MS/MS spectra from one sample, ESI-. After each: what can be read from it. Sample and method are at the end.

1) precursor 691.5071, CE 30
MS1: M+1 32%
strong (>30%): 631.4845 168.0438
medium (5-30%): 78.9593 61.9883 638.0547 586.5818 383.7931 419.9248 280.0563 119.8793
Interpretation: [M+HCOO]- of SM 30:1;O2, C35H71N2O6P (rule-based lipid annotation). Elutes at 862 s.
Peak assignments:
78.9593 O3P-
168.0438 C4H11NO4P-
631.4845 C34H68N2O6P- (C2H4O2 lost)

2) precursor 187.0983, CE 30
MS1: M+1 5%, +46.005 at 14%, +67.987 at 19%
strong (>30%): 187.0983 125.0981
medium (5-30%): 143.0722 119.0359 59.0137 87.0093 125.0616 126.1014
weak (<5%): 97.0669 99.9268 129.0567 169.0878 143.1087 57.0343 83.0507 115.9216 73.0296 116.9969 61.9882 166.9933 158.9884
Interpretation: C9H15O4-; most likely C9H16O4 as [M-H]-. No structure assigned. Elutes at 906 s.
Peak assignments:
59.0137 C2H3O2- (C7H12O2 lost)
87.0093 C3H3O3- (C6H12O lost)
97.0669 C6H9O- (C3H6O3 lost)
119.0359 C4H7O4- (C5H8 lost)
125.0616 C7H9O2- (C2H6O2 lost)
125.0981 C8H13O- (CH2O3 lost)
129.0567 C6H9O3- (C3H6O lost)
143.0722 C7H11O3- (C2H4O lost)
187.0983 C9H15O4- precursor
Possible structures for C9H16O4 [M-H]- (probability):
Azelaic acid, O=C(O)CCCCCCCC(=O)O 0.17
Aspinonene, CC(O)C=CC(O)(CO)C1OC1C 0.04
other 0.79

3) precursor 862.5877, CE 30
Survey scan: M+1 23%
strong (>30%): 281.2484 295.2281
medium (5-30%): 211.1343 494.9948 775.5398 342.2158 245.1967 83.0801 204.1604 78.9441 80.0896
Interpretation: Unassigned. Elutes at 867 s.

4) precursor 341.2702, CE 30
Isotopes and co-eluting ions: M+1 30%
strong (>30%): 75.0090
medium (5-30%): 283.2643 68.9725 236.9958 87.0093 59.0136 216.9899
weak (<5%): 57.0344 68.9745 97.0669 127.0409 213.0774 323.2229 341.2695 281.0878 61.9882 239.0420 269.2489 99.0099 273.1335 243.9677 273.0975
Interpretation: C20H37O4-; most likely C20H38O4 as [M-H]-. No structure assigned. Elutes at 710 s.
Peak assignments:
57.0344 C3H5O-
59.0136 C2H3O2-
75.0090 C2H3O3-
87.0093 C3H3O3-
97.0669 C6H9O-
283.2643 C18H35O2- (C2H2O2 lost)
341.2695 C20H37O4- precursor
Possible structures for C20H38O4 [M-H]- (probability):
FAHFA 18:0/2:0, CCCCCCCCCCCCCCCCCC(=O)OCC(=O)O 0.09
(2-hydroxyacetyl) octadecanoate, CCCCCCCCCCCCCCCCCC(=O)OC(=O)CO 0.04
other 0.87

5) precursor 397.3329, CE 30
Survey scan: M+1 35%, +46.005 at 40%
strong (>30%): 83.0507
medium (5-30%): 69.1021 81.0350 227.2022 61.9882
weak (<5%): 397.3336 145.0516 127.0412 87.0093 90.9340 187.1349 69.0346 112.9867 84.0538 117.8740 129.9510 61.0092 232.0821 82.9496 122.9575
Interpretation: C24H45O4-; most likely C24H46O4 as [M-H]-. No structure assigned. Elutes at 919 s.
Peak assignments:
81.0350 C5H5O-
83.0507 C5H7O-
227.2022 C14H27O2- (C10H18O2 lost)
397.3336 C24H45O4- precursor
Possible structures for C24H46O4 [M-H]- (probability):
6-octadecoxy-6-oxohexanoic acid, CCCCCCCCCCCCCCCCCCOC(=O)CCCCC(=O)O 0.07
6-(16-methylheptadecoxy)-6-oxohexanoic acid, CC(C)CCCCCCCCCCCCCCCOC(=O)CCCCC(=O)O 0.06
6-(2-heptylundecoxy)-6-oxohexanoic acid, CCCCCCCCCC(CCCCCCC)COC(=O)CCCCC(=O)O 0.04
CC(CCC(COC(=O)CCCCC(=O)O)C(C)CC(C)(C)C)CC(C)(C)C 0.04
other 0.79

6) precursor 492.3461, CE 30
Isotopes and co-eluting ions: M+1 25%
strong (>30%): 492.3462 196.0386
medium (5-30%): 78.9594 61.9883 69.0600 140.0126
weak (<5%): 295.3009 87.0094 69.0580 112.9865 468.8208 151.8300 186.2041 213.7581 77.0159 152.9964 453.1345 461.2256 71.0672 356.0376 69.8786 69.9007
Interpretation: The ion is C25H51NO6P-. Likely class: Glycerophospholipids. Elutes at 773 s.
Peak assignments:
78.9594 O3P-
87.0094 C3H3O3-
140.0126 C2H7NO4P-
196.0386 C5H11NO5P-
295.3009 C20H39O- (C5H12NO5P lost)
492.3462 C25H51NO6P- precursor

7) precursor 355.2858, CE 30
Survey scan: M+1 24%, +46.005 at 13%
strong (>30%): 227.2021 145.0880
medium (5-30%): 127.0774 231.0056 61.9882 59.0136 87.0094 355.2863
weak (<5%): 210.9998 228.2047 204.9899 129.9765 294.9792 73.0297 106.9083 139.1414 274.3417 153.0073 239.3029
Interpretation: The ion is C21H39O4-. Likely class: Fatty Acyls. Elutes at 731 s.
Peak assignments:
59.0136 C2H3O2-
87.0094 C3H3O3-
127.0774 C7H11O2-
145.0880 C7H13O3-
227.2021 C14H27O2- (C7H12O2 lost)
355.2863 C21H39O4- precursor

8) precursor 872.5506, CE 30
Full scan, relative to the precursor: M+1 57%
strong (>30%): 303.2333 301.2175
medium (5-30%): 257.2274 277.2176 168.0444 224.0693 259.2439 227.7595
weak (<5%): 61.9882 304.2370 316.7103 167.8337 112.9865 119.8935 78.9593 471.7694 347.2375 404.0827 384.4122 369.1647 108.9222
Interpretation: C49H79NO10P-; most likely C48H78NO8P as [M+HCOO]-. No structure assigned. Likely class: Glycerophospholipids. Elutes at 916 s.
Peak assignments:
78.9593 O3P-
224.0693 C7H15NO5P-
257.2274 C19H29-
259.2439 C19H31-
277.2176 C18H29O2-
301.2175 C20H29O2-
303.2333 C20H31O2-

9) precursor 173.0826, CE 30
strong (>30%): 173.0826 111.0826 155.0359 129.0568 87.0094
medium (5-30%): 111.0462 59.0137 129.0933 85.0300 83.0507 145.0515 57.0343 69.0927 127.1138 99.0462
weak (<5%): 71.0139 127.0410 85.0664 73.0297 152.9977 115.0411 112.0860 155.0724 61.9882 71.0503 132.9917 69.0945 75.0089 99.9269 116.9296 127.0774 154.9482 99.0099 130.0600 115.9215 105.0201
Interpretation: C8H13O4-; most likely C8H14O4 as [M-H]-. No structure assigned. Elutes at 742 s.
Peak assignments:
57.0343 C3H5O- (C5H8O3 lost)
59.0137 C2H3O2- (C6H10O2 lost)
71.0139 C3H3O2- (C5H10O2 lost)
73.0297 C3H5O2- (C5H8O2 lost)
83.0507 C5H7O- (C3H6O3 lost)
85.0300 C4H5O2- (C4H8O2 lost)
85.0664 C5H9O- (C3H4O3 lost)
87.0094 C3H3O3- (C5H10O lost)
99.0462 C5H7O2- (C3H6O2 lost)
111.0462 C6H7O2- (C2H6O2 lost)
111.0826 C7H11O- (CH2O3 lost)
115.0411 C5H7O3- (C3H6O lost)
127.0410 C6H7O3- (C2H6O lost)
129.0568 C6H9O3- (C2H4O lost)
145.0515 C6H9O4- (C2H4 lost)
173.0826 C8H13O4- precursor

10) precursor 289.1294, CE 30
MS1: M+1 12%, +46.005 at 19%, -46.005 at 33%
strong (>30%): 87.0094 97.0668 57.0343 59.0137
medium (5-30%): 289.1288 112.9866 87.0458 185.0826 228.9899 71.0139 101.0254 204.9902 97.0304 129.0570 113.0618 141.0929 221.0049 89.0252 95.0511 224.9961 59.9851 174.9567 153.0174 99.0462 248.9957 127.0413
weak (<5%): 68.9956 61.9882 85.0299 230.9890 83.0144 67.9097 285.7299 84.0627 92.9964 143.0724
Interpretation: Tentative composition C13H21O7-. Elutes at 791 s.
Peak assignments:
57.0343 C3H5O-
59.0137 C2H3O2-
71.0139 C3H3O2-
83.0144 C4H3O2-
85.0299 C4H5O2-
87.0094 C3H3O3-
87.0458 C4H7O2-
89.0252 C3H5O3-
95.0511 C6H7O- (C7H14O6 lost)
97.0304 C5H5O2- (C8H16O5 lost)
97.0668 C6H9O- (C7H12O6 lost)
99.0462 C5H7O2- (C8H14O5 lost)
101.0254 C4H5O3- (C9H16O4 lost)
113.0618 C6H9O2- (C7H12O5 lost)
141.0929 C8H13O2- (C5H8O5 lost)
185.0826 C9H13O4- (C4H8O3 lost)
289.1288 C13H21O7- precursor

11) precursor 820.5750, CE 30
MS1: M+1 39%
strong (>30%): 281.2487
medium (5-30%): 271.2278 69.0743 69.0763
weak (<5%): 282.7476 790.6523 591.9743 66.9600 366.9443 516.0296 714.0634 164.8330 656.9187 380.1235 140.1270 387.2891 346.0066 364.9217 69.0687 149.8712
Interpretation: No annotation. Elutes at 903 s.

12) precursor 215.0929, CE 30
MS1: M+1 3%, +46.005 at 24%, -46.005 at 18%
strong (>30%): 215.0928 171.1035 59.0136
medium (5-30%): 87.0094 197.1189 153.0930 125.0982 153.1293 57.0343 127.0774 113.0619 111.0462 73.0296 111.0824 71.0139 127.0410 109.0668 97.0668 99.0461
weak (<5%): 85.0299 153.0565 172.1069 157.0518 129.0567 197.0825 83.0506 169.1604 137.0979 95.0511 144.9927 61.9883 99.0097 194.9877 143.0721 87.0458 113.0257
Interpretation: Tentative composition C10H15O5-. Elutes at 819 s.
Peak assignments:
57.0343 C3H5O- (C7H10O4 lost)
59.0136 C2H3O2- (C8H12O3 lost)
71.0139 C3H3O2- (C7H12O3 lost)
73.0296 C3H5O2- (C7H10O3 lost)
85.0299 C4H5O2- (C6H10O3 lost)
87.0094 C3H3O3- (C7H12O2 lost)
97.0668 C6H9O- (C4H6O4 lost)
99.0461 C5H7O2- (C5H8O3 lost)
109.0668 C7H9O- (C3H6O4 lost)
111.0462 C6H7O2- (C4H8O3 lost)
111.0824 C7H11O- (C3H4O4 lost)
113.0619 C6H9O2- (C4H6O3 lost)
125.0982 C8H13O- (C2H2O4 lost)
127.0410 C6H7O3- (C4H8O2 lost)
127.0774 C7H11O2- (C3H4O3 lost)
153.0565 C8H9O3- (C2H6O2 lost)
153.0930 C9H13O2- (CH2O3 lost)
171.1035 C9H15O3- (CO2 lost)
215.0928 C10H15O5- precursor

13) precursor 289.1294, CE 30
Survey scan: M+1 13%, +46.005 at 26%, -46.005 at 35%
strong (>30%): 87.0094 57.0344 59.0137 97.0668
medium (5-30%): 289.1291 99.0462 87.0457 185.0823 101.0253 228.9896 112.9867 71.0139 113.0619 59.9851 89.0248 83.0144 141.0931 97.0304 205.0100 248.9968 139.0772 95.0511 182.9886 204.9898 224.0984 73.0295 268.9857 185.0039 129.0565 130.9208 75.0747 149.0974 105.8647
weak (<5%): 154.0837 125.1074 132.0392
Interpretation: Tentative composition C13H21O7-. Elutes at 756 s.
Peak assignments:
57.0344 C3H5O-
59.0137 C2H3O2-
71.0139 C3H3O2-
73.0295 C3H5O2-
83.0144 C4H3O2-
87.0094 C3H3O3-
87.0457 C4H7O2-
89.0248 C3H5O3-
95.0511 C6H7O- (C7H14O6 lost)
97.0304 C5H5O2- (C8H16O5 lost)
97.0668 C6H9O- (C7H12O6 lost)
99.0462 C5H7O2- (C8H14O5 lost)
101.0253 C4H5O3- (C9H16O4 lost)
129.0565 C6H9O3- (C7H12O4 lost)
139.0772 C8H11O2- (C5H10O5 lost)
141.0931 C8H13O2- (C5H8O5 lost)
149.0974 C10H13O- (C3H8O6 lost)
185.0823 C9H13O4- (C4H8O3 lost)
289.1291 C13H21O7- precursor

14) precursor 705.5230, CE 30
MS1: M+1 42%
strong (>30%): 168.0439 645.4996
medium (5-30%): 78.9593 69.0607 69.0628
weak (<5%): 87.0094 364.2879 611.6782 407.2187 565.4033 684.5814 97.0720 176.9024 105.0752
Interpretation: Level 3: SM 31:1;O2 | C36H73N2O6P | [M+HCOO]-. Elutes at 928 s.
Peak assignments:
78.9593 O3P-
87.0094 C3H3O3-
168.0439 C4H11NO4P-
645.4996 C35H70N2O6P- (C2H4O2 lost)

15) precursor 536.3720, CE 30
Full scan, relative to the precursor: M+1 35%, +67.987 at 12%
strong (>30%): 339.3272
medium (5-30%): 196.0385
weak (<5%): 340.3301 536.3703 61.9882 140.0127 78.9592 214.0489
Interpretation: lysophosphatidylethanolamine; LPE 22:0; C27H56NO7P; [M-H]-. Elutes at 877 s.
Peak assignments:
196.0385 C5H11NO5P-
339.3272 C22H43O2- (C5H12NO5P lost)
536.3703 C27H55NO7P- precursor

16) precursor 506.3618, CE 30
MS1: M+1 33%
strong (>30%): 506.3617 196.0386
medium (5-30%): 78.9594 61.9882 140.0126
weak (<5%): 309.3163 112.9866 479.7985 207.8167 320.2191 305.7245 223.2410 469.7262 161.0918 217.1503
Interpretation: The ion is C26H53NO6P-. Elutes at 858 s.
Peak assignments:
78.9594 O3P-
140.0126 C2H7NO4P-
196.0386 C5H11NO5P-
309.3163 C21H41O- (C5H12NO5P lost)
506.3617 C26H53NO6P- precursor

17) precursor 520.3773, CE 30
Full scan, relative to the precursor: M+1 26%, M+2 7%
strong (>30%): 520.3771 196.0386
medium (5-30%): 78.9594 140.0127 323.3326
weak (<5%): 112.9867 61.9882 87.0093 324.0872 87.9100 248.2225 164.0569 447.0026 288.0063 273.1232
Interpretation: The ion is C27H55NO6P-. Likely class: Glycerophospholipids. Elutes at 925 s.
Peak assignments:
78.9594 O3P-
140.0127 C2H7NO4P-
196.0386 C5H11NO5P-
323.3326 C22H43O- (C5H12NO5P lost)
520.3771 C27H55NO6P- precursor

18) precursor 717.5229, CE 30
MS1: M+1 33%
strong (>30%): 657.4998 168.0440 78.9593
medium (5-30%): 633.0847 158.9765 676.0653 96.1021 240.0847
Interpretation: sphingomyelin; SM 32:2;O2; C37H73N2O6P; [M+HCOO]-. Elutes at 871 s.
Peak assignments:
78.9593 O3P-
168.0440 C4H11NO4P-
657.4998 C36H70N2O6P- (C2H4O2 lost)

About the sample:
Sample origin: Homo sapiens
Mass spectrometer: Thermo Q Exactive Orbitrap
Sample metadata: strain: MiaPaCa-2; extract: methanol/MTBE/water lipid extraction (upper MTBE phase); material: pancreatic cancer cells; chromatography: Reversed phase; Cadenza CD-C18 HPLC column (3.0 μm) 2.0 mm i.d. x 150 mm length (Imtakt, CD025)
Data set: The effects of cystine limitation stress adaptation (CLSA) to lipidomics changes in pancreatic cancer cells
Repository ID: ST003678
